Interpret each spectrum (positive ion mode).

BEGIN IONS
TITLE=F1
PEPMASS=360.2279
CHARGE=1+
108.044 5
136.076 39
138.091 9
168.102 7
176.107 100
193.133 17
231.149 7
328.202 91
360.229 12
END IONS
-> Assigned ions: 328.202 C19H26N3O2+, 176.107 C11H14NO+. Likely formula C20H29N3O3 ([M+H]+, ion C20H30N3O3+). Elutes at 175 s.

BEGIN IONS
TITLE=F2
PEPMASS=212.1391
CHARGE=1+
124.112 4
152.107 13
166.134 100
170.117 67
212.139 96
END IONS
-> Fragment formulas: 170.117 C9H16NO2+, 166.134 C9H16N3+, 152.107 C9H14NO+. Likely formula C10H17N3O2 ([M+H]+, ion C10H18N3O2+). Likely class: Carboxylic acids and derivatives. Elutes at 176 s.
Ranked candidates for C10H17N3O2 [M+H]+: CCCCCC1=CC(C(=O)O)N=C(N)N1 (in silico) (0.07) | 4-amino-2-pentyl-1H-pyrimidine-4-carboxylic acid, CCCCCC1=NC(N)(C(=O)O)C=CN1 (0.03) | something else (0.90)

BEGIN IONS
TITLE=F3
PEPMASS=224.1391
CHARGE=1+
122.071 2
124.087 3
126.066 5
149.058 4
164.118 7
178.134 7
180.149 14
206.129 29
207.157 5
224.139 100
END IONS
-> Fragment formulas: 206.129 C11H16N3O+, 180.149 C10H18N3+. Likely formula C11H17N3O2 ([M+H]+, ion C11H18N3O2+). Elutes at 178 s.

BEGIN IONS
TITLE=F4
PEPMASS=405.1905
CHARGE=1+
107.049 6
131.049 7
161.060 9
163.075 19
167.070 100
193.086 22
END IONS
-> Ion formula C22H29O7+; adduct and structure open. Elutes at 178 s.

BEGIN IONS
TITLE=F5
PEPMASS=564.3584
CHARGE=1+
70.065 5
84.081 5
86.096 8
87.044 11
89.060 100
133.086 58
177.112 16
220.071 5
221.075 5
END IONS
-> Assigned ions: 177.112 C8H17O4+, 133.086 C6H13O3+, 89.060 C4H9O2+. Ion formula C24H54NO13+; adduct and structure open. Likely class: Organooxygen compounds. Elutes at 180 s.

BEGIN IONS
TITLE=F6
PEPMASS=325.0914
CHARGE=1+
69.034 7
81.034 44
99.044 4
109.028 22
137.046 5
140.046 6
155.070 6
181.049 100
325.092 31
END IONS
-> Peaks explained: 181.049 C9H9O4+, 109.028 C6H5O2+, 81.034 C5H5O+. Ion formula C15H17O8+; adduct and structure open. Elutes at 181 s.
Ranked candidates for C15H20O10 [M+H-2H2O]+: COc1cc(C(=O)OCC2OC(O)C(O)C(O)C2O)cc(OC)c1O (0.28) | something else (0.72)

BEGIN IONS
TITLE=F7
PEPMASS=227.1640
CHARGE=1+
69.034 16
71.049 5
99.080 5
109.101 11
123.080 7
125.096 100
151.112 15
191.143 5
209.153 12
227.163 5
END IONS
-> Main product ions: 209.153 C13H21O2+, 151.112 C10H15O+, 125.096 C8H13O+, 123.080 C8H11O+, 109.101 C8H13+, 69.034 C4H5O+. Level 3: related to the [M+H-H2O]+ ion of 10-Hydroxydecanoic acid, O=C(O)CCCCCCCCCO, with +C3H4O (+56.0262 Da). Ion formula C13H23O3+. The formula is firmer than the structure. Elutes at 183 s.

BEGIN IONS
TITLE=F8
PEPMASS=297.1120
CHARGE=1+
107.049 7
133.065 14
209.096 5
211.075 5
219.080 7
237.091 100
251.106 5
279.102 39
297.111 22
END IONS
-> Fragment formulas: 279.102 C18H15O3+, 237.091 C16H13O2+, 133.065 C9H9O+. Likely formula C18H16O4 ([M+H]+, ion C18H17O4+). Elutes at 184 s.
Ranked candidates for C18H16O4 [M+H]+: O=C1CCc2ccc(O)c(c2)Oc2ccc(cc2)C=CCO1 (0.24) | O=C1CCc2ccc(O)c(c2)Oc2cccc(c2)C=CCO1 (0.12) | something else (0.64)

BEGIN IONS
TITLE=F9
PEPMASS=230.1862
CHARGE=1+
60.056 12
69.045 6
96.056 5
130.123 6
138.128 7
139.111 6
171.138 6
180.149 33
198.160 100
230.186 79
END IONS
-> Peaks explained: 198.160 C10H20N3O+, 180.149 C10H18N3+. Likely formula C11H23N3O2 ([M+H]+, ion C11H24N3O2+). Elutes at 191 s.

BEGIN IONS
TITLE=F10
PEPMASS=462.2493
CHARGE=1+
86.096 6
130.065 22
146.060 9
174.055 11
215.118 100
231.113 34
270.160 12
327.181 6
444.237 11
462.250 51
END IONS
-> Assigned ions: 231.113 C13H15N2O2+, 215.118 C13H15N2O+, 130.065 C9H8N+. Likely formula C26H31N5O3 ([M+H]+, ion C26H32N5O3+). Likely class: Indoles and derivatives. Elutes at 191 s.
Ranked candidates for C26H31N5O3 [M+H]+: O=C(Cc1c[nH]c2ccccc12)NCCCNCCCNC(=O)Cc1c[nH]c2ccc(O)cc12 (in silico) (0.11) | O=C(Cc1c[nH]c2ccccc12)NCCCNCCCNC(=O)Cc1c[nH]c2cccc(O)c12 (in silico) (0.04) | something else (0.85)

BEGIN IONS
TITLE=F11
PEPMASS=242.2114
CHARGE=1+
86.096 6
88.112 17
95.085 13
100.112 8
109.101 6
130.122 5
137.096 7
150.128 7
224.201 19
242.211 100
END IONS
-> Fragment formulas: 224.201 C14H26NO+, 109.101 C8H13+, 100.112 C6H14N+, 95.085 C7H11+, 88.112 C5H14N+, 86.096 C5H12N+. Likely formula C14H27NO2 ([M+H]+, ion C14H28NO2+). Elutes at 192 s.

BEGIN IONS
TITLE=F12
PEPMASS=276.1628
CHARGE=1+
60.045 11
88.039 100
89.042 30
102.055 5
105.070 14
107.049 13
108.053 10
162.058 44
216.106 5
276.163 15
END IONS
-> Peaks explained: 162.058 C6H12NO2S+, 105.070 C8H9+, 88.039 C3H6NO2+. C13H26NO3S+ fits the precursor and fragments; [M+H]+ of C13H25NO3S. Structure not assigned. Elutes at 203 s.

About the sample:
Source given for the study: environmental samples
MS platform: Q Exactive
Study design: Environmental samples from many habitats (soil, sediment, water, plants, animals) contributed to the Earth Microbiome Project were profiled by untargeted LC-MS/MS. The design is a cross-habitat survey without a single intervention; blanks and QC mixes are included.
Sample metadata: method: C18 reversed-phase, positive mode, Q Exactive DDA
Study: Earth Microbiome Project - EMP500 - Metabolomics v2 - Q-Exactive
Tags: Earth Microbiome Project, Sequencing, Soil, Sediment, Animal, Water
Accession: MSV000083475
